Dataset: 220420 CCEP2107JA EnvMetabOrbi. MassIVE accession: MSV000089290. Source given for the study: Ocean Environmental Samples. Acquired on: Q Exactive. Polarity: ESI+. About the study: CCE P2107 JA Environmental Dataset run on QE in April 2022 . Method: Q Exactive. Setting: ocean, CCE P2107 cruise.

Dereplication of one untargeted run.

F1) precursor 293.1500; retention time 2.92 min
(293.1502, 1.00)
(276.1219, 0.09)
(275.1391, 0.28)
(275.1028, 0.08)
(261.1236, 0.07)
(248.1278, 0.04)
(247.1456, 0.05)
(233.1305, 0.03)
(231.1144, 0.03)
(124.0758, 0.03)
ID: Ion formula C15H21N2O4+; adduct and structure open.

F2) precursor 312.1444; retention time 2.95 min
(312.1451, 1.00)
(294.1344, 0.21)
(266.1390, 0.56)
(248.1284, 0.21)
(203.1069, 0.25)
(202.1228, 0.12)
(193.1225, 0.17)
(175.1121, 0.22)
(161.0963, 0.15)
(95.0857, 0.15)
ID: Likely formula C15H21NO6 ([M+H]+, ion C15H22NO6+).
Chance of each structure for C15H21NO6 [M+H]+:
Domoic acid, CC(=CC=CC(C)C(=O)O)C1CNC(C(=O)O)C1CC(=O)O 0.11
none of these 0.89

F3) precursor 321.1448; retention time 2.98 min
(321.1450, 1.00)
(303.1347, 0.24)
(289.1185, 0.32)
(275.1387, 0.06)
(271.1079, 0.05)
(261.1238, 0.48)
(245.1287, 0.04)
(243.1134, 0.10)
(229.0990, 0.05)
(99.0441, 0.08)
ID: Ion formula C16H21N2O5+; adduct and structure open.

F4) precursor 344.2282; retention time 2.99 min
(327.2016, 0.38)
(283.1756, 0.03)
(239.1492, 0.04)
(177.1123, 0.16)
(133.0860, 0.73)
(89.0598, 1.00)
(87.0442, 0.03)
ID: C14H30O8, seen as [M+NH4]+; assigned to heptaethylene glycol, OCCOCCOCCOCCOCCOCCOCCO. Likely class: Organooxygen compounds.
Chance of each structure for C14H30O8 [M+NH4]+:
heptaethylene glycol, OCCOCCOCCOCCOCCOCCOCCO 0.96
none of these 0.04

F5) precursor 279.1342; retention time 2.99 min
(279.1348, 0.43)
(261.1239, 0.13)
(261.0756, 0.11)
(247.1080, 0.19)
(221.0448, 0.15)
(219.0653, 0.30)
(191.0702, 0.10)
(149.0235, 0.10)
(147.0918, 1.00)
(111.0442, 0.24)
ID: Ion formula C14H19N2O4+; adduct and structure open.

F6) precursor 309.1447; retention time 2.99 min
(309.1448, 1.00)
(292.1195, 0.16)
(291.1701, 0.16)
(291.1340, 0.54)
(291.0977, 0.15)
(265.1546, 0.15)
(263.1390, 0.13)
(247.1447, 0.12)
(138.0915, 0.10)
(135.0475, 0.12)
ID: Fragment formulas: 291.1340 C15H19N2O4+, 265.1546 C14H21N2O3+, 263.1390 C14H19N2O3+, 247.1447 C14H19N2O2+. Ion formula C15H21N2O5+; adduct and structure open.

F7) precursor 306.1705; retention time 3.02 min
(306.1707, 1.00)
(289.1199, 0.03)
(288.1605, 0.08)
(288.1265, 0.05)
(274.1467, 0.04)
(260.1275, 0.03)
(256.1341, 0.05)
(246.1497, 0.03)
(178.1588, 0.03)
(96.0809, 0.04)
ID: Ion formula C17H24NO4+; adduct and structure open.

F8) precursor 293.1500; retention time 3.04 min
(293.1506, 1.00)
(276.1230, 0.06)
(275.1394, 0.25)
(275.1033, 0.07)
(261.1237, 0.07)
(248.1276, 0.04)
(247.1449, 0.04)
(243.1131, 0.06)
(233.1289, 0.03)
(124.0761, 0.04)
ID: Ion formula C15H21N2O4+; adduct and structure open.

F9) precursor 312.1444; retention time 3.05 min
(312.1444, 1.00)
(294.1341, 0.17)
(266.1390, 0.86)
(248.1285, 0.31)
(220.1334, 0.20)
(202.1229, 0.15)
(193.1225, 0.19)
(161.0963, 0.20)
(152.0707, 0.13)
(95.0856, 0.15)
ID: Likely formula C15H21NO6 ([M+H]+, ion C15H22NO6+). Likely class: Carboxylic acids and derivatives.
Chance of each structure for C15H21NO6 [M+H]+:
Domoic acid, CC(=CC=CC(C)C(=O)O)C1CNC(C(=O)O)C1CC(=O)O 0.36
none of these 0.64

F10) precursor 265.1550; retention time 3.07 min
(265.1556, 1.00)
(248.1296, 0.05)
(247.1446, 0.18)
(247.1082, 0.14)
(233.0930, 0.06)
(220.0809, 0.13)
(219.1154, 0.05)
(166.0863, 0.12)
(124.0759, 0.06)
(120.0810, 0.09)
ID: Fragment formulas: 247.1446 C14H19N2O2+, 166.0863 C9H12NO2+, 124.0759 C7H10NO+, 120.0810 C8H10N+. Ion formula C14H21N2O3+; adduct and structure open.

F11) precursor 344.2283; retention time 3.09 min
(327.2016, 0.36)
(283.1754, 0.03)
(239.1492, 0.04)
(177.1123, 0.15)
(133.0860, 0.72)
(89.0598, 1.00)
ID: Assigned ions: 327.2016 C14H31O8+, 177.1123 C8H17O4+, 89.0598 C4H9O2+. C14H30O8, seen as [M+NH4]+; assigned to heptaethylene glycol, OCCOCCOCCOCCOCCOCCOCCO. Likely class: Organooxygen compounds.
Chance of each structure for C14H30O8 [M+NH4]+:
heptaethylene glycol, OCCOCCOCCOCCOCCOCCOCCO 0.96
none of these 0.04

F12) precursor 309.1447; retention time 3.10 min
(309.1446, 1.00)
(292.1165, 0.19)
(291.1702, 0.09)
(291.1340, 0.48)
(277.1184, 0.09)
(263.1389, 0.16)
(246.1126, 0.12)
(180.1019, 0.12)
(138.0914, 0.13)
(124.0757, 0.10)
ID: Fragments: 291.1340 C15H19N2O4+, 263.1389 C14H19N2O3+, 138.0914 C8H12NO+. Ion formula C15H21N2O5+; adduct and structure open.

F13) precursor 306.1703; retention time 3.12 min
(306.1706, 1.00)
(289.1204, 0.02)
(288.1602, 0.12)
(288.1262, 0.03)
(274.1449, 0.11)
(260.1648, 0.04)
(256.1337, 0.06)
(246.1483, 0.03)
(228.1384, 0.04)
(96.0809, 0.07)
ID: Likely formula C17H23NO4 ([M+H]+, ion C17H24NO4+).

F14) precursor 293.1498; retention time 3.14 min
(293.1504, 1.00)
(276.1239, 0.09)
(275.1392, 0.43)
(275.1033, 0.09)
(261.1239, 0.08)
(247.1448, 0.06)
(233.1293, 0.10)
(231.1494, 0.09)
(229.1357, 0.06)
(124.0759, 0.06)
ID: Assigned ions: 276.1239 C15H18NO4+, 275.1392 C15H19N2O3+, 233.1293 C13H17N2O2+, 231.1494 C14H19N2O+. Ion formula C15H21N2O4+; adduct and structure open.

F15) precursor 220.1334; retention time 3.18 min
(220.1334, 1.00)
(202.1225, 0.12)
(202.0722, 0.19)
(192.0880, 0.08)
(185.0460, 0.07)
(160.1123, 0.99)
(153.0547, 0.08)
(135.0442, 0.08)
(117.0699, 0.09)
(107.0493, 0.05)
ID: Ion formula C13H18NO2+; adduct and structure open.
Chance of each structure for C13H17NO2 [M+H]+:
methyl (2S,5R)-5-benzylpyrrolidine-2-carboxylate, COC(=O)C1CCC(Cc2ccccc2)N1 0.29
methyl 6-phenylpiperidine-2-carboxylate, COC(=O)C1CCCC(c2ccccc2)N1 0.03
none of these 0.68

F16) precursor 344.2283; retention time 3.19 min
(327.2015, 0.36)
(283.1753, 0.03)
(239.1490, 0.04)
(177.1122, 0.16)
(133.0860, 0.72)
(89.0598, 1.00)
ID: C14H30O8, seen as [M+NH4]+; assigned to heptaethylene glycol, OCCOCCOCCOCCOCCOCCOCCO. Likely class: Organooxygen compounds.
Chance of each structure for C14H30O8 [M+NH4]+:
heptaethylene glycol, OCCOCCOCCOCCOCCOCCOCCO 0.96
none of these 0.04

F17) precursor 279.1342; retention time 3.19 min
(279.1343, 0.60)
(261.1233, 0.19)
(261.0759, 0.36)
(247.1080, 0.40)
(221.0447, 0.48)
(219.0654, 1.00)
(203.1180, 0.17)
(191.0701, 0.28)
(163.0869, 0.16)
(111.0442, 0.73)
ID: Ion formula C14H19N2O4+; adduct and structure open.

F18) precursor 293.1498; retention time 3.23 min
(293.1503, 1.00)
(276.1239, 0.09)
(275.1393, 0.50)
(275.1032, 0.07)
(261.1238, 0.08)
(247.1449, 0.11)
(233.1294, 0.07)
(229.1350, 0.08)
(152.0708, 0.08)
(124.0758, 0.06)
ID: Peaks explained: 276.1239 C15H18NO4+, 275.1393 C15H19N2O3+, 247.1449 C14H19N2O2+. Ion formula C15H21N2O4+; adduct and structure open.

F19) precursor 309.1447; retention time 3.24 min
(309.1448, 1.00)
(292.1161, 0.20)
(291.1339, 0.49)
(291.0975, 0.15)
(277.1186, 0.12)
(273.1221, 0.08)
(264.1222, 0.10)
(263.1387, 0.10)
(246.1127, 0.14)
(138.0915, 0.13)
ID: Main product ions: 291.1339 C15H19N2O4+, 246.1127 C14H16NO3+, 138.0915 C8H12NO+. Ion formula C15H21N2O5+; adduct and structure open.

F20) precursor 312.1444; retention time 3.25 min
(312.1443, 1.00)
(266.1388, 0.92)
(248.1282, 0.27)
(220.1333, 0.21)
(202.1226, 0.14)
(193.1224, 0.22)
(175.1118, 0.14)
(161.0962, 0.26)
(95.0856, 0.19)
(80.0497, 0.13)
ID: Likely formula C15H21NO6 ([M+H]+, ion C15H22NO6+). Likely class: Carboxylic acids and derivatives.
Chance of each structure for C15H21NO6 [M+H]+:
Domoic acid, CC(=CC=CC(C)C(=O)O)C1CNC(C(=O)O)C1CC(=O)O 0.36
none of these 0.64

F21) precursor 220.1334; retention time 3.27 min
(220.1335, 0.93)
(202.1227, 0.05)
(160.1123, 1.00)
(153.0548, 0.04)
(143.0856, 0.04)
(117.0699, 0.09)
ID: Ion formula C13H18NO2+; adduct and structure open.

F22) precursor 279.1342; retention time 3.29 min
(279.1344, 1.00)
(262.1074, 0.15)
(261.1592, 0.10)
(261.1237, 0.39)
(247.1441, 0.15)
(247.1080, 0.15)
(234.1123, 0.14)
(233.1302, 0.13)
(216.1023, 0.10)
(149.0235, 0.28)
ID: Main product ions: 262.1074 C14H16NO4+, 261.1237 C14H17N2O3+, 247.1080 C13H15N2O3+, 234.1123 C13H16NO3+, 216.1023 C13H14NO2+, 149.0235 C8H5O3+. Ion formula C14H19N2O4+; adduct and structure open.

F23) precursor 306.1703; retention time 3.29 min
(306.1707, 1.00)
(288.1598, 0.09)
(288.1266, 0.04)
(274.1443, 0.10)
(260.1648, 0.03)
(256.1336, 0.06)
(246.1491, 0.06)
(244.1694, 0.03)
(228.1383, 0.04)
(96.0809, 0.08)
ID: Assigned ions: 288.1598 C17H22NO3+, 274.1443 C16H20NO3+, 256.1336 C16H18NO2+, 246.1491 C15H20NO2+, 228.1383 C15H18NO+, 96.0809 C6H10N+. Ion formula C17H24NO4+; adduct and structure open.

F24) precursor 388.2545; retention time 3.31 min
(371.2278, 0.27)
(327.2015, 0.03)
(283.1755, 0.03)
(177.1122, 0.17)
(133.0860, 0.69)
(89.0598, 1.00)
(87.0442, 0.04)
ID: Peaks explained: 371.2278 C16H35O9+, 177.1122 C8H17O4+, 89.0598 C4H9O2+. C16H34O9, seen as [M+NH4]+; assigned to Octaethylene glycol, OCCOCCOCCOCCOCCOCCOCCOCCO. Likely class: Organooxygen compounds.
Chance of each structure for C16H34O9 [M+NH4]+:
Octaethylene glycol, OCCOCCOCCOCCOCCOCCOCCOCCO 0.91
none of these 0.09

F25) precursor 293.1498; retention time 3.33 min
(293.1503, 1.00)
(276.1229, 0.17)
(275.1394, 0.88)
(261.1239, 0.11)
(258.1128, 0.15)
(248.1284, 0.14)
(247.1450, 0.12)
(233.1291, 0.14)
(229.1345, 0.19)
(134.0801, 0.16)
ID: Main product ions: 275.1394 C15H19N2O3+, 229.1345 C14H17N2O+. Ion formula C15H21N2O4+; adduct and structure open.

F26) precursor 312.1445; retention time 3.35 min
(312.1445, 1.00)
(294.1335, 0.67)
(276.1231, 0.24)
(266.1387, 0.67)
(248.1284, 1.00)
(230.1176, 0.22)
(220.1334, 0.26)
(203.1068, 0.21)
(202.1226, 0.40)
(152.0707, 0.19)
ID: Tentative: 3-Pyrrolidineacetic acid, 2-carboxy-4-[(1Z,3E,5R)-5-carboxy-1-methyl-1,3-hexadien-1-yl]-, (2S,3S,4S)- (C15H21NO6, [M+H]+), CC(=CC=CC(C)C(=O)O)C1CNC(C(=O)O)C1CC(=O)O, or a close isomer. (Organic acids and derivatives > Carboxylic acids and derivatives)

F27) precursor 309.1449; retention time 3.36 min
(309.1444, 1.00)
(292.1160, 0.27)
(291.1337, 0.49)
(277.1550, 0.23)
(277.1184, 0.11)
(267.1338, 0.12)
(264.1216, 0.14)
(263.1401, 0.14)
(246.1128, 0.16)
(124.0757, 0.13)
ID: Ion formula C15H21N2O5+; adduct and structure open.

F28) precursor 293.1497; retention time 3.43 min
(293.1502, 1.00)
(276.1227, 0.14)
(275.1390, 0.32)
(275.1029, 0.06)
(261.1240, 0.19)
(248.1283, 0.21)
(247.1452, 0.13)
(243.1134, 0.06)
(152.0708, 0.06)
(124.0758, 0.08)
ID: Likely formula C15H20N2O4 ([M+H]+, ion C15H21N2O4+).
Chance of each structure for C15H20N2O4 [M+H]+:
Bripiodionen, CC(C)C1OC(=C2C(=O)C(CC(N)=O)N=C2O)C=CC1C 0.06
Epiderstatin, CC1CC(C)C(O)=NC1=CC(=O)CC1CC(=O)N=C(O)C1 0.05
none of these 0.89

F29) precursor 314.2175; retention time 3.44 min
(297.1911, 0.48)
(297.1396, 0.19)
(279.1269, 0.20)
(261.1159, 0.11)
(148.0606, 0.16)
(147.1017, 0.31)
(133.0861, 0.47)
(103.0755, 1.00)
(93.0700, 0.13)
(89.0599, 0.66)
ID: Likely formula C13H28O7 ([M+NH4]+, ion C13H32NO7+).
Chance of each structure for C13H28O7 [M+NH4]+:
hexaethylene glycol monomethyl ether, COCCOCCOCCOCCOCCOCCO 0.46
none of these 0.54

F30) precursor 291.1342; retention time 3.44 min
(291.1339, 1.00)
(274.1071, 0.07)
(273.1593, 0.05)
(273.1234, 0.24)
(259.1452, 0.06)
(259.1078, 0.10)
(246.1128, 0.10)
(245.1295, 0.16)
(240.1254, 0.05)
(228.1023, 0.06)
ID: Fragments: 273.1234 C15H17N2O3+, 245.1295 C14H17N2O2+. Ion formula C15H19N2O4+; adduct and structure open.

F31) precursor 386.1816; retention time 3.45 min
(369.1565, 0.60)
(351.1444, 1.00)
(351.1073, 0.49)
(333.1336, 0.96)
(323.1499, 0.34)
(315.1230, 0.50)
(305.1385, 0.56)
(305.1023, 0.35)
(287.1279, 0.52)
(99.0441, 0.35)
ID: Likely formula C18H24O8 ([M+NH4]+, ion C18H28NO8+).

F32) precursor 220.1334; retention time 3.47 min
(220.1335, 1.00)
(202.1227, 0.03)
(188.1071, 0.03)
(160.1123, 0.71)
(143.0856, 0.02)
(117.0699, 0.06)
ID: Ion formula C13H18NO2+; adduct and structure open.

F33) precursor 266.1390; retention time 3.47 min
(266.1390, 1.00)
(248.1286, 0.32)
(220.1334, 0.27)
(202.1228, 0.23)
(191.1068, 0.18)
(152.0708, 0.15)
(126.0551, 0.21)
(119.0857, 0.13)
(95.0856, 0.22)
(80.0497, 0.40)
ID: Fragment formulas: 248.1286 C14H18NO3+, 80.0497 C5H6N+. Ion formula C14H20NO4+; adduct and structure open.

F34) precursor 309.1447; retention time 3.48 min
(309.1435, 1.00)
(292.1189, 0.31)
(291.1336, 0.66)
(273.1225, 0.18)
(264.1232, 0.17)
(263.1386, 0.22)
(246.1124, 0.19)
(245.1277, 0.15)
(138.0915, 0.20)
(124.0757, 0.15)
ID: Ion formula C15H21N2O5+; adduct and structure open.

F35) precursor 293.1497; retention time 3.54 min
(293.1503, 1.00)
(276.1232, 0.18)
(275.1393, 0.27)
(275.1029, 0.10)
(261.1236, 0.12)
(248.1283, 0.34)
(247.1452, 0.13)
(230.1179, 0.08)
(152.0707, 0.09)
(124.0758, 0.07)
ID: Likely formula C15H20N2O4 ([M+H]+, ion C15H21N2O4+).
Chance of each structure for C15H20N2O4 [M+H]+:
Bripiodionen, CC(C)C1OC(=C2C(=O)C(CC(N)=O)N=C2O)C=CC1C 0.06
Epiderstatin, CC1CC(C)C(O)=NC1=CC(=O)CC1CC(=O)N=C(O)C1 0.05
none of these 0.89

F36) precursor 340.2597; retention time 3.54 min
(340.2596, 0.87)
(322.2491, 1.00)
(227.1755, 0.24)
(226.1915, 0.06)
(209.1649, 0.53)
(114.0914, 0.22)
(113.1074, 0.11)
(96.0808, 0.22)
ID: Ion formula C18H34N3O3+; adduct and structure open. Likely class: Lactams.

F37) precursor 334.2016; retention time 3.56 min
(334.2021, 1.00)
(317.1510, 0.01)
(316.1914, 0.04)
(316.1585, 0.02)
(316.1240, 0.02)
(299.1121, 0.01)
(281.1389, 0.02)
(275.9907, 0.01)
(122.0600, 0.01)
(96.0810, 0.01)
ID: Ion formula C19H28NO4+; adduct and structure open.
Chance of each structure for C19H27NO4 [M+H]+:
Drotebanol, COc1ccc2c(c1OC)C13CCN(C)C(C2)C1(O)CCC(O)C3 0.24
CC12CCC3C(CCC(=NO)C3(C)C)C1CC(C1=CCOC1=O)O2 0.07
CC12CCC3C(C(O)CC4CC(=O)C(=NO)CC43C)C1CCC2=O 0.05
CC12CCC3C(CC(=NO)C4CC(=O)CCC43C)C1C(O)CC2=O 0.03
none of these 0.61

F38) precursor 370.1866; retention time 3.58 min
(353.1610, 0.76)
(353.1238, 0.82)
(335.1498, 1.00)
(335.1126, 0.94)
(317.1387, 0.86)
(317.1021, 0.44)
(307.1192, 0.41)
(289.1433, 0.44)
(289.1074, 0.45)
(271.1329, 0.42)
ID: Peaks explained: 335.1498 C18H23O6+, 317.1387 C18H21O5+, 289.1074 C16H17O5+. Likely formula C18H24O7 ([M+NH4]+, ion C18H28NO7+).
